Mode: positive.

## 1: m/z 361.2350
79.0544=1 <C6H7+>; 81.0701=1 <C6H9+>; 91.0541=1 <C7H7+>; 93.0701=1 <C7H9+>; 95.0856=1 <C7H11+>; 105.0337=7 <C7H5O+>; 106.0370=2; 107.0859=1 <C8H11+>; 109.1012=1 <C8H13+>; 147.1166=1 <C11H15+>; 157.1013=1 <C12H13+>; 159.1173=1 <C12H15+>; 163.0755=11 <C10H11O2+>; 164.0790=10; 181.1035=1; 183.1180=1; 249.1103=1 <C12H18NaO4+>; 293.1932=1; 320.2574=3; 325.2207=2; 343.2286=1; 361.2354=100 <C20H34NaO4+ (precursor)>
Annotation: C20H34NaO4+; most likely C20H34O4 as [M+Na]+. No structure assigned. (p = 0.91). Retention 628 s.

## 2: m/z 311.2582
79.0546=9 <C6H7+>; 81.0701=35 <C6H9+>; 83.0859=11 <C6H11+>; 93.0701=19 <C7H9+>; 95.0856=42 <C7H11+>; 97.0650=19 <C6H9O+>; 97.1012=10 <C7H13+>; 107.0857=21 <C8H11+>; 109.1013=32 <C8H13+>; 119.0856=9 <C9H11+>; 121.1012=43 <C9H13+>; 123.1171=16 <C9H15+>; 133.1015=8 <C10H13+>; 135.1170=30 <C10H15+>; 147.1170=8 <C11H15+>; 149.1327=13 <C11H17+>; 161.1325=9 <C12H17+>; 175.1484=10; 275.2371=26 <C19H31O+>; 279.2312=8; 293.0871=12; 293.2479=100 <C19H33O2+>
Annotation: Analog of FA 20:2; mass difference +1.9793, +O -CH2. Formula C19H34O3, [M+H]+. The formula is firmer than the structure. Retention 646 s.

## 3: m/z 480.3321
93.0699=3; 95.0856=12 <C7H11+>; 107.0856=2; 109.1013=38 <C8H13+>; 111.0805=8 <C7H11O+>; 123.1168=4; 125.0962=10 <C8H13O+>; 135.1170=2; 139.0754=22 <C8H11O2+>; 149.1326=24 <C11H17+>; 151.1482=22 <C11H19+>; 153.0911=4 <C9H13O2+>; 167.1432=19 <C11H19O+>; 195.1381=100 <C12H19O2+>
Annotation: Best ion formula, uncertain: C27H46NO6+. (p = 0.64). Retention 669 s.

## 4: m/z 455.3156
95.0857=5 <C7H11+>; 109.1013=10 <C8H13+>; 111.0804=6 <C7H11O+>; 125.0959=4; 139.0750=4; 149.1328=5 <C11H17+>; 151.1483=4 <C11H19+>; 167.1434=5 <C11H19O+>; 195.1384=12 <C12H19O2+>; 203.0708=6 <C12H11O3+>; 229.1224=12 <C15H17O2+>; 257.1174=27 <C16H17O3+>; 259.1330=14 <C16H19O3+>; 273.1846=4; 285.1852=14 <C19H25O2+>; 313.1800=48 <C20H25O3+>; 315.1958=13 <C20H27O3+>; 343.1906=31 <C21H27O4+>; 369.2428=100 <C24H33O3+>; 371.2597=6; 399.2534=18 <C25H35O4+>; 455.3161=98 <C29H43O4+ (precursor)>
Annotation: Best ion formula, uncertain: C29H43O4+. (p = 0.87). Retention 671 s.

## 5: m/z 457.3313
81.0699=5 <C6H9+>; 95.0858=11 <C7H11+>; 109.0646=5 <C7H9O+>; 109.1012=11 <C8H13+>; 135.1166=5 <C10H15+>; 139.0754=6 <C8H11O2+>; 147.1159=6; 151.1479=8 <C11H19+>; 156.0928=4; 195.1379=7 <C12H19O2+>; 269.1927=5; 297.1854=17 <C20H25O2+>; 327.1964=12 <C21H27O3+>; 338.1777=5; 353.2479=100 <C24H33O2+>; 397.2394=7; 439.3209=97 <C29H43O3+>
Annotation: Composition C29H45O4+; not identified further. (p = 0.99). Retention 673 s.

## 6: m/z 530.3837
81.0700=2; 85.0649=3; 85.1014=2; 95.0856=4; 99.0440=3; 109.1009=3; 113.0596=2; 121.1005=2; 285.1343=7; 297.1864=4; 353.2489=8 <C24H33O2+>; 381.2404=2; 383.2574=100 <C25H35O3+>; 397.2952=11 <C23H41O5+>; 409.3101=5 <C28H41O2+>; 437.3058=13 <C29H41O3+>
Annotation: Composition C32H52NO5+; not identified further. (p = 1.00). Retention 674 s.

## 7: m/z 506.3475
93.0698=3; 95.0855=10 <C7H11+>; 107.0855=2; 109.1013=32 <C8H13+>; 111.0805=7 <C7H11O+>; 123.1168=3; 125.0961=9 <C8H13O+>; 127.0753=2; 139.0754=18 <C8H11O2+>; 149.1326=22 <C11H17+>; 151.1483=17 <C11H19+>; 153.0909=4; 167.1431=17 <C11H19O+>; 195.1380=100 <C12H19O2+>; 207.1743=2; 245.1180=2; 301.1800=7 <C19H25O3+>; 443.3142=4; 489.3215=13 <C29H45O6+>
Annotation: C29H48NO6+; most likely C29H44O6 as [M+NH4]+. No structure assigned. (p = 0.87). Retention 678 s.

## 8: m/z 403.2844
115.0544=3; 143.0491=3; 175.0755=17 <C11H11O2+>; 185.0961=2; 199.1118=15 <C14H15O+>; 201.0915=3; 227.1070=5; 230.1304=13 <C15H18O2+•>; 231.1382=30 <C15H19O2+>; 241.1585=4 <C17H21O+>; 255.1747=12 <C18H23O+>; 257.1546=5 <C17H21O2+>; 257.1902=61 <C18H25O+>; 259.1330=8 <C16H19O3+>; 271.1700=4 <C18H23O2+>; 283.1695=9; 286.1926=12 <C19H26O2+•>; 287.2008=100 <C19H27O2+>; 297.2213=3; 311.2376=9 <C22H31O+>; 315.1958=20 <C20H27O3+>; 371.2585=13 <C24H35O3+>
Annotation: Composition C25H39O4+; not identified further. (p = 0.92). Retention 680 s.

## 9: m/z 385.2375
81.0701=7 <C6H9+>; 95.0857=7 <C7H11+>; 107.0858=7 <C8H11+>; 109.1013=7 <C8H13+>; 271.1697=79 <C18H23O2+>; 285.1863=11; 297.2223=7 <C21H29O+>; 299.1646=80 <C19H23O3+>; 318.2309=5; 324.3266=66; 325.2166=100 <C22H29O2+>; 341.2443=9; 343.2268=17 <C22H31O3+>; 350.7779=6; 357.2441=29; 385.2404=9 <C24H33O4+ (precursor)>
Annotation: Composition C24H33O4+; not identified further. (p = 0.97). Retention 684 s.

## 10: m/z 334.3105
79.0545=11 <C6H7+>; 81.0701=82 <C6H9+>; 83.0858=17 <C6H11+>; 93.0699=23 <C7H9+>; 95.0856=100 <C7H11+>; 97.1013=13 <C7H13+>; 107.0857=24 <C8H11+>; 109.1013=71 <C8H13+>; 119.0855=9 <C9H11+>; 121.1014=25 <C9H13+>; 123.1169=38 <C9H15+>; 133.1013=12 <C10H13+>; 135.1169=29 <C10H15+>; 137.1329=20 <C10H17+>; 145.1014=9 <C11H13+>; 147.1169=12 <C11H15+>; 149.1321=19 <C11H17+>; 163.1482=10 <C12H19+>; 175.1488=8 <C13H19+>; 299.2745=15 <C22H35+>; 317.2843=75 <C22H37O+>; 334.3108=47 <C22H40NO+ (precursor)>
Annotation: Composition C22H40NO+; not identified further. (p = 1.00). Retention 688 s.

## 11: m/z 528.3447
81.0700=3; 83.0493=33 <C5H7O+>; 95.0856=5 <C7H11+>; 109.1016=3; 133.1015=3; 141.1274=4; 147.0804=2; 175.0149=12 <C6H8O4P+>; 227.0475=21 <C10H12O4P+>; 231.0783=4; 257.0578=5 <C11H14O5P+>; 259.0739=4; 277.2167=4; 283.1092=19 <C14H20O4P+>; 295.2268=5 <C18H31O3+>; 313.1221=12; 315.1349=13 <C15H24O5P+>; 369.2639=7; 399.1924=7 <C20H32O6P+>; 455.2561=100 <C24H40O6P+>; 467.4615=3; 511.3170=26
Annotation: C28H51NO6P+; most likely C28H47O6P as [M+NH4]+. No structure assigned. (p = 0.92). Retention 690 s.

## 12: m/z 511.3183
83.0492=58 <C5H7O+>; 87.0921=10; 89.0598=9; 95.0854=6 <C7H11+>; 97.0651=6 <C6H9O+>; 117.0914=7 <C6H13O2+>; 175.0157=33 <C6H8O4P+>; 227.0471=30 <C10H12O4P+>; 257.0567=7 <C11H14O5P+>; 273.0288=7; 283.1102=24 <C14H20O4P+>; 313.1202=18 <C15H22O5P+>; 315.1368=15 <C15H24O5P+>; 347.2357=6 <C18H36O4P+>; 399.1960=10; 429.3167=10; 455.2556=100 <C24H40O6P+>
Annotation: Composition C28H48O6P+; not identified further. Another ion of the same compound would help confirm this. (p = 0.90). Retention 691 s.

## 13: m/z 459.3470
79.0542=6 <C6H7+>; 83.0857=6 <C6H11+>; 95.0854=7 <C7H11+>; 109.1011=9 <C8H13+>; 139.9887=6; 149.1325=9 <C11H17+>; 195.0629=7; 195.1388=11 <C12H19O2+>; 241.1212=6; 285.1851=11 <C19H25O2+>; 287.1984=10; 341.2484=100 <C23H33O2+>; 343.2639=59 <C23H35O2+>; 371.2587=15 <C24H35O3+>; 409.3091=21; 427.3259=13; 441.3394=8
Annotation: Composition C29H47O4+; not identified further. (p = 0.95). Retention 704 s.

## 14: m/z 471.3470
95.0855=2; 109.1012=5 <C8H13+>; 125.0961=3; 139.0754=3; 149.1325=3; 151.1481=3; 167.1431=3; 195.1380=8 <C12H19O2+>; 243.1384=3; 297.1850=12 <C20H25O2+>; 326.1881=3; 327.1959=6 <C21H27O3+>; 353.2477=91 <C24H33O2+>; 383.2584=3; 439.3209=100 <C29H43O3+>
Annotation: Composition C30H47O4+; not identified further. (p = 1.00). Retention 710 s.

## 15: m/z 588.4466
83.0491=3; 101.0598=14 <C5H9O2+>; 111.0442=21 <C6H7O2+>; 129.0547=20 <C6H9O3+>; 147.0654=15 <C6H11O4+>; 183.1014=3; 201.1122=24 <C10H17O4+>; 313.2379=100 <C18H33O4+>; 460.3775=3
Annotation: C32H62NO8+; most likely C32H58O8 as [M+NH4]+. No structure assigned. (p = 0.98). Retention 721 s.

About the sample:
Source given for the study: environmental samples
Acquired on: Q Exactive
Study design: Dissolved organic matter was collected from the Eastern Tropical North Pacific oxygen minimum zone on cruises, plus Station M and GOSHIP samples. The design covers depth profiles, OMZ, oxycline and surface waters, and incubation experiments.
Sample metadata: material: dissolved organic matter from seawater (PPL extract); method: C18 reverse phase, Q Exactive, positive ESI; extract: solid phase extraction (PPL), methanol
Data set: Lab ETNP 2017 and 2018
